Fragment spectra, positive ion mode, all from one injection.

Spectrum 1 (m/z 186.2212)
186.2212 | 100.0 precursor / 131.1610 | 2.6 / 130.1585 | 43.9 C8H20N+ loss of C4H8 / 130.0843 | 2.7 / 129.0275 | 1.4 / 128.1399 | 3.4 / 115.0723 | 1.3 / 112.0791 | 1.7 / 96.9362 | 1.2 / 86.0962 | 3.2 C5H12N+ loss of C7H16 / 74.0970 | 8.7 C4H12N+ loss of C8H16 / 72.0803 | 0.9 / 57.0701 | 38.5 C4H9+ loss of C8H19N / 56.0492 | 3.1 / 41.0391 | 20.0 C3H5+ loss of C9H23N
Composition C12H28N+; not identified further. Likely class: Organonitrogen compounds.

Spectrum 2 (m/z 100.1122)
100.1122 | 18.6 precursor / 82.0635 | 5.4 / 72.9378 | 10.0 / 72.0807 | 22.5 C4H10N+ loss of C2H4 / 71.9303 | 16.3 / 69.0344 | 3.8 / 58.9536 | 2.2 / 58.0289 | 26.4 / 56.0490 | 3.2 / 55.9346 | 6.9 / 55.0543 | 15.2 C4H7+ loss of C2H7N / 44.0500 | 100.0 C2H6N+ loss of C4H8 / 41.0398 | 2.4
Ion C6H14N+, likely [M+H]+ of C6H13N; structure open.
Structure candidates for C6H13N [M+H]+, most likely first: CC1CCCCN1, p=13% | Cyclohexylamine, NC1CCCCC1, p=6% | 2,5-dimethylpyrrolidine, CC1CCC(C)N1, p=3% | something else, p=78%

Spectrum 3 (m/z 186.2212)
186.2206 | 100.0 precursor / 130.1583 | 80.8 C8H20N+ loss of C4H8 / 128.1423 | 4.4 C8H18N+ loss of C4H10 / 97.9272 | 3.0 / 94.0774 | 3.6 / 93.0546 | 1.8 / 84.9370 | 1.7 / 74.0963 | 27.2 C4H12N+ loss of C8H16 / 57.0699 | 62.4 C4H9+ loss of C8H19N / 41.0386 | 15.5 C3H5+ loss of C9H23N
Composition C12H28N+; not identified further.

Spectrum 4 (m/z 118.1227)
118.1222 | 22.2 precursor / 100.1123 | 64.2 C6H14N+ loss of H2O / 91.0541 | 2.6 / 90.0902 | 3.6 / 76.9257 | 2.8 / 74.0968 | 29.1 C4H12N+ loss of C2H4O / 72.0809 | 71.6 C4H10N+ loss of C2H6O / 71.0723 | 3.1 / 70.0643 | 2.3 C4H8N+ loss of C2H8O / 67.9342 | 2.3 / 59.0735 | 25.6 / 58.0655 | 28.3 C3H8N+ loss of C3H8O / 55.9349 | 2.7 / 46.0652 | 8.0 C2H8N+ loss of C4H8O / 45.0343 | 36.4 C2H5O+ loss of C4H11N / 44.0499 | 100.0 C2H6N+ loss of C4H10O
[M+H]+, C6H15NO, CCN(CC)CCO, N,N-Diethylethanolamine [level 2].

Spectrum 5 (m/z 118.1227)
118.1216 | 41.2 precursor / 100.1119 | 48.3 C6H14N+ loss of H2O / 76.9330 | 3.5 / 74.0971 | 33.5 C4H12N+ loss of C2H4O / 72.0811 | 81.7 C4H10N+ loss of C2H6O / 71.9296 | 2.1 / 67.9354 | 2.8 / 59.0730 | 10.9 / 58.0658 | 24.7 C3H8N+ loss of C3H8O / 53.9391 | 3.1 / 46.0656 | 9.4 C2H8N+ loss of C4H8O / 45.0340 | 44.6 C2H5O+ loss of C4H11N / 44.0499 | 100.0 C2H6N+ loss of C4H10O
[M+H]+, C6H15NO, CCN(CC)CCO, N,N-Diethylethanolamine [level 2].

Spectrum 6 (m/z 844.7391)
844.7354 | 96.5 precursor / 828.7144 | 31.2 C53H96O6+• / 827.7085 | 33.2 C53H95O6+ loss of NH3 / 809.6964 | 16.8 C53H93O5+ loss of H2O + NH3 / 603.5324 | 21.6 C39H71O4+ / 599.4971 | 26.2 / 575.5037 | 13.2 C37H67O4+ / 573.4841 | 68.3 C37H65O4+ / 571.4706 | 30.3 C37H63O4+ / 557.4548 | 11.2 C36H61O4+ / 550.4935 | 13.2 / 549.4865 | 100.0 C35H65O4+ / 547.4701 | 29.2 C35H63O4+ / 545.4566 | 27.8 C35H61O4+ / 313.2769 | 18.8 C22H35N+• / 261.2186 | 33.2 / 244.2126 | 16.5 / 243.2083 | 30.0 / 234.2257 | 12.5 / 163.1480 | 14.5 C12H19+ / 145.0987 | 13.3 / 67.0540 | 26.2 C5H7+
Level 3: TG 50:4 | C53H94O6 | [M+NH4]+. Only the total of carbons and double bonds is known.

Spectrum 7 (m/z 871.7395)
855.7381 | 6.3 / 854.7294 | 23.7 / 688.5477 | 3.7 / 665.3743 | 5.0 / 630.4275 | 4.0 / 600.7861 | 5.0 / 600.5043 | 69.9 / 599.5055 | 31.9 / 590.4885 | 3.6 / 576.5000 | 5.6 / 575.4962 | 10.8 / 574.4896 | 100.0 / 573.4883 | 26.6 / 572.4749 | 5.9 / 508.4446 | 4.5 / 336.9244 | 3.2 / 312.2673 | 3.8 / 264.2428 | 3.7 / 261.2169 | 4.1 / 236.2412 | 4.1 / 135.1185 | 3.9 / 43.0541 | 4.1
Unassigned.

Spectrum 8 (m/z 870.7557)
870.7507 | 69.4 precursor / 854.7285 | 6.9 / 853.7258 | 25.3 C55H97O6+ loss of NH3 / 835.7079 | 2.0 / 601.5146 | 2.9 / 600.5012 | 8.5 / 599.5009 | 61.0 C39H67O4+ / 575.5009 | 5.7 C37H67O4+ / 574.4886 | 11.2 / 573.4858 | 100.0 C37H65O4+ / 571.4708 | 4.2 C37H63O4+ / 263.2348 | 5.5 / 261.2227 | 4.6 / 245.2311 | 3.4 / 239.1761 | 2.8 / 187.1450 | 3.4 / 135.1156 | 3.5
Level 3: TG 52:5 | C55H96O6 | [M+NH4]+.

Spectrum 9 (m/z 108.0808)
108.0805 | 100.0 precursor / 106.0654 | 0.8 / 93.0546 | 5.4 / 92.0480 | 5.1 / 80.0483 | 6.5 C5H6N+ loss of C2H4 / 67.0548 | 23.5 C5H7+ loss of C2H3N / 65.0392 | 4.8 C5H5+ loss of C2H5N / 62.9986 | 3.7 / 53.0386 | 1.8 / 46.0378 | 0.8 / 42.0338 | 3.4 C2H4N+ loss of C5H6 / 41.0625 | 0.7 / 41.0388 | 22.8 C3H5+ loss of C4H5N
Tentative: 2,6-Dimethylpyridine (C7H9N, [M+H]+), Cc1cccc(C)n1, or a close isomer.

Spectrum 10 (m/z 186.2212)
186.2209 | 100.0 precursor / 130.1581 | 57.1 C8H20N+ loss of C4H8 / 128.1405 | 3.5 / 126.9499 | 1.7 / 95.0847 | 1.2 / 75.0939 | 1.6 / 74.0962 | 26.7 C4H12N+ loss of C8H16 / 59.9414 | 3.0 / 57.0701 | 37.9 C4H9+ loss of C8H19N / 51.9392 | 3.3 / 41.0391 | 16.8 C3H5+ loss of C9H23N
Composition C12H28N+; not identified further. Likely class: Organonitrogen compounds.

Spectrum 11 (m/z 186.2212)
186.2208 | 100.0 precursor / 140.1427 | 2.4 / 130.1587 | 50.0 C8H20N+ loss of C4H8 / 128.1446 | 3.3 / 113.0399 | 1.0 / 74.0973 | 16.1 / 57.0702 | 36.7 C4H9+ loss of C8H19N / 41.0390 | 22.6 C3H5+ loss of C9H23N
Composition C12H28N+; not identified further. Likely class: Organonitrogen compounds.

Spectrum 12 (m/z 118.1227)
118.1221 | 29.0 precursor / 100.1122 | 55.2 C6H14N+ loss of H2O / 90.0907 | 2.1 / 85.0872 | 2.2 / 76.9329 | 3.1 / 74.0963 | 24.8 C4H12N+ loss of C2H4O / 72.0810 | 91.8 C4H10N+ loss of C2H6O / 71.9279 | 2.6 / 70.0654 | 2.9 C4H8N+ loss of C2H8O / 67.9346 | 2.7 / 59.0730 | 19.8 / 58.0654 | 18.2 C3H8N+ loss of C3H8O / 46.0655 | 2.8 C2H8N+ loss of C4H8O / 45.0341 | 45.0 C2H5O+ loss of C4H11N / 44.0500 | 100.0 C2H6N+ loss of C4H10O
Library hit: N,N-Diethylethanolamine; C6H15NO; [M+H]+; CCN(CC)CCO.

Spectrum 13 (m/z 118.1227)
118.1231 | 24.4 precursor / 100.1119 | 44.6 C6H14N+ loss of H2O / 91.0539 | 2.2 / 85.9372 | 3.8 / 74.0966 | 16.3 C4H12N+ loss of C2H4O / 72.9301 | 2.5 / 72.0809 | 59.4 C4H10N+ loss of C2H6O / 68.9418 | 2.1 / 59.0731 | 17.3 / 58.0654 | 15.4 C3H8N+ loss of C3H8O / 46.0659 | 6.8 C2H8N+ loss of C4H8O / 45.0342 | 34.5 C2H5O+ loss of C4H11N / 44.0499 | 100.0 C2H6N+ loss of C4H10O
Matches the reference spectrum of N,N-Diethylethanolamine. Formula C6H15NO, ion [M+H]+, structure CCN(CC)CCO.

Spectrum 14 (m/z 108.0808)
108.0803 | 100.0 precursor / 93.0579 | 7.4 C6H7N+• / 92.0487 | 10.2 C6H6N+ loss of CH4 / 81.0560 | 1.9 / 79.0524 | 0.9 / 67.0543 | 15.9 C5H7+ loss of C2H3N / 66.0449 | 2.0 / 65.0387 | 16.4 C5H5+ loss of C2H5N / 45.0562 | 2.3 / 41.0388 | 5.7 C3H5+ loss of C4H5N
Neutral formula C7H9N ([M+H]+); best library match 2,6-Dimethylpyridine, SMILES c1ccc(C)nc1C. The isomer 3,5-Dimethylpyridine (Cc1cncc(C)c1) fits about as well. Compound class: Organoheterocyclic compounds > Pyridines and derivatives.

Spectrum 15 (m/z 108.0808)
108.0809 | 100.0 precursor / 93.0681 | 4.6 / 93.0560 | 7.8 / 92.0499 | 8.2 C6H6N+ loss of CH4 / 91.0542 | 2.7 C7H7+ loss of NH3 / 80.0507 | 11.4 / 78.0411 | 2.7 / 68.0493 | 1.5 C4H6N+ loss of C3H4 / 67.0547 | 29.6 C5H7+ loss of C2H3N / 65.0391 | 8.3 C5H5+ loss of C2H5N / 53.0379 | 1.7 C4H5+ loss of C3H5N / 45.0333 | 2.6 / 41.0397 | 10.4
Composition C7H10N+; not identified further. Likely class: Pyridines and derivatives.

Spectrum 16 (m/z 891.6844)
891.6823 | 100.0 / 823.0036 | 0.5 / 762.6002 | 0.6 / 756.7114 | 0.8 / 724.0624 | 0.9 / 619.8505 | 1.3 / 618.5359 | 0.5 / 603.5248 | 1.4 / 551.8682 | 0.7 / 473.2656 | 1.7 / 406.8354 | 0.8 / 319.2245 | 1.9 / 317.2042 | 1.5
No confident match or formula.

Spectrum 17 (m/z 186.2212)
186.2206 | 100.0 precursor / 171.1030 | 3.4 / 154.8734 | 1.8 / 130.1584 | 58.5 C8H20N+ loss of C4H8 / 130.0627 | 1.9 / 104.0502 | 3.8 / 86.0949 | 6.3 / 84.9367 | 1.8 / 74.0964 | 15.3 C4H12N+ loss of C8H16 / 57.0697 | 40.0 C4H9+ loss of C8H19N / 41.0388 | 28.3 C3H5+ loss of C9H23N
Composition C12H28N+; not identified further.

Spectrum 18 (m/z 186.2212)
186.2204 | 100.0 precursor / 141.0674 | 1.6 / 130.1588 | 49.0 C8H20N+ loss of C4H8 / 128.1429 | 5.6 C8H18N+ loss of C4H10 / 99.9614 | 1.7 / 86.0965 | 1.8 / 74.0966 | 14.6 C4H12N+ loss of C8H16 / 72.0791 | 1.8 / 69.0711 | 1.0 / 57.0706 | 31.6 C4H9+ loss of C8H19N / 55.0550 | 2.4 C4H7+ loss of C8H21N / 41.0393 | 21.3 C3H5+ loss of C9H23N
Composition C12H28N+; not identified further. Likely class: Organonitrogen compounds.

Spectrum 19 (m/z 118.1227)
118.1225 | 35.9 precursor / 100.1119 | 53.7 C6H14N+ loss of H2O / 74.0968 | 43.6 C4H12N+ loss of C2H4O / 73.9387 | 2.9 / 72.9365 | 5.0 / 72.0811 | 97.4 C4H10N+ loss of C2H6O / 71.9308 | 2.3 / 68.9342 | 5.2 / 67.9351 | 3.3 / 59.0731 | 17.2 / 58.0659 | 31.8 C3H8N+ loss of C3H8O / 46.0655 | 3.8 C2H8N+ loss of C4H8O / 45.0342 | 63.6 C2H5O+ loss of C4H11N / 44.0502 | 100.0 C2H6N+ loss of C4H10O
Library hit: N,N-Diethylethanolamine; C6H15NO; [M+H]+; OCCN(CC)CC. Class: Organic nitrogen compounds > Organonitrogen compounds.

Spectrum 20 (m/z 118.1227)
118.1224 | 18.8 precursor / 100.1123 | 36.0 C6H14N+ loss of H2O / 74.0967 | 16.6 C4H12N+ loss of C2H4O / 72.9368 | 2.5 / 72.0813 | 59.7 C4H10N+ loss of C2H6O / 70.0650 | 3.2 C4H8N+ loss of C2H8O / 59.0731 | 12.0 / 58.0656 | 13.3 C3H8N+ loss of C3H8O / 46.0660 | 6.0 / 45.0341 | 29.6 C2H5O+ loss of C4H11N / 44.0501 | 100.0 C2H6N+ loss of C4H10O / 42.0343 | 2.4
[M+H]+, C6H15NO, CCN(CC)CCO, N,N-Diethylethanolamine [level 2].

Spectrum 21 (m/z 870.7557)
870.7513 | 93.0 precursor / 854.7287 | 11.1 / 853.7267 | 30.6 C55H97O6+ loss of NH3 / 835.7177 | 4.2 C55H95O5+ loss of H2O + NH3 / 602.5195 | 2.9 / 601.5145 | 14.3 / 600.5032 | 15.3 / 599.5019 | 91.5 C39H67O4+ / 575.5008 | 33.8 C37H67O4+ / 574.4889 | 18.9 / 573.4855 | 100.0 C37H65O4+ / 572.4739 | 8.5 / 571.4692 | 36.6 C37H63O4+ / 339.2904 | 5.4 / 337.2701 | 4.3 / 319.2614 | 4.0 / 311.2592 | 3.8 / 263.2345 | 4.3 / 261.2187 | 12.6 / 245.2234 | 2.7 / 237.2220 | 3.8 / 95.0843 | 5.0
Lipid: TG 52:5 (C55H96O6, [M+NH4]+).

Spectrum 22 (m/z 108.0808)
108.0806 | 100.0 precursor / 106.0653 | 2.8 / 93.0573 | 5.8 C6H7N+• / 92.0495 | 7.3 C6H6N+ loss of CH4 / 81.0690 | 3.4 / 81.0532 | 3.3 / 80.0505 | 5.1 / 79.0553 | 3.4 / 67.0546 | 18.7 C5H7+ loss of C2H3N / 67.0416 | 2.8 / 65.0380 | 10.2 C5H5+ loss of C2H5N / 53.0367 | 0.6 / 41.0383 | 7.8 C3H5+ loss of C4H5N
2,6-Dimethylpyridine, C7H9N, [M+H]+, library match (level 2). SMILES c1(C)cccc(C)n1 The spectrum does not separate it from 3,5-Dimethylpyridine (Cc1cncc(C)c1).

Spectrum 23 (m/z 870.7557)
870.7519 | 83.2 precursor / 854.7283 | 9.4 / 853.7245 | 35.2 C55H97O6+ loss of NH3 / 835.7105 | 3.7 / 602.5227 | 2.7 / 601.5173 | 16.0 C39H69O4+ / 600.5034 | 14.6 / 599.5013 | 77.5 C39H67O4+ / 576.5031 | 3.1 / 575.5006 | 27.2 C37H67O4+ / 574.4851 | 11.9 / 573.4847 | 100.0 C37H65O4+ / 572.4733 | 9.5 / 571.4698 | 31.3 C37H63O4+ / 311.2554 | 3.4 / 263.2347 | 6.6 / 261.2195 | 10.6 C18H29O+ / 243.2063 | 3.3 / 233.1852 | 2.8 / 149.1320 | 3.2 / 147.1160 | 2.8 / 95.0845 | 3.6
Lipid: TG 52:5 (C55H96O6, [M+NH4]+).

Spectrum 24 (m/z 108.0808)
108.0805 | 100.0 precursor / 93.0556 | 1.6 / 92.0498 | 13.1 C6H6N+ loss of CH4 / 81.0698 | 1.9 C6H9+ loss of HCN / 80.0492 | 7.1 C5H6N+ loss of C2H4 / 79.0549 | 1.6 C6H7+ loss of CH3N / 67.0540 | 11.8 C5H7+ loss of C2H3N / 66.0463 | 8.1 / 65.0393 | 15.7 C5H5+ loss of C2H5N / 54.0336 | 3.7 C3H4N+ loss of C4H6 / 53.0389 | 0.7 C4H5+ loss of C3H5N / 52.0180 | 2.3 C3H2N+ loss of C4H8 / 51.0247 | 1.7 / 41.0391 | 7.0 C3H5+ loss of C4H5N
Composition C7H10N+; not identified further. Likely class: Pyridines and derivatives.

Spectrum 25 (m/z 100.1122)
100.1125 | 41.6 precursor / 83.0831 | 6.9 / 82.0667 | 9.8 / 72.9392 | 9.2 / 72.0807 | 52.5 C4H10N+ loss of C2H4 / 71.9285 | 6.8 / 71.0492 | 2.0 / 70.0663 | 3.9 / 69.0322 | 8.8 / 58.0666 | 11.1 / 58.0295 | 42.7 / 57.0559 | 2.3 / 56.0501 | 4.2 C3H6N+ loss of C3H8 / 55.9344 | 7.2 / 55.0544 | 37.5 C4H7+ loss of C2H7N / 44.0499 | 100.0 C2H6N+ loss of C4H8 / 41.0385 | 13.1 C3H5+ loss of C3H9N
Ion C6H14N+, likely [M+H]+ of C6H13N; structure open.
Structure candidates for C6H13N [M+H]+, most likely first: CC1CCCCN1, p=13% | Cyclohexylamine, NC1CCCCC1, p=6% | 2,5-dimethylpyrrolidine, CC1CCC(C)N1, p=3% | something else, p=78%

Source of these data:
Species: Homo sapiens
Acquired on: 6545 Q-TOF LC/MS
Dataset: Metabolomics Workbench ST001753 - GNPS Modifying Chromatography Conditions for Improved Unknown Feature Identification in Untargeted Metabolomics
Tags: GNPS
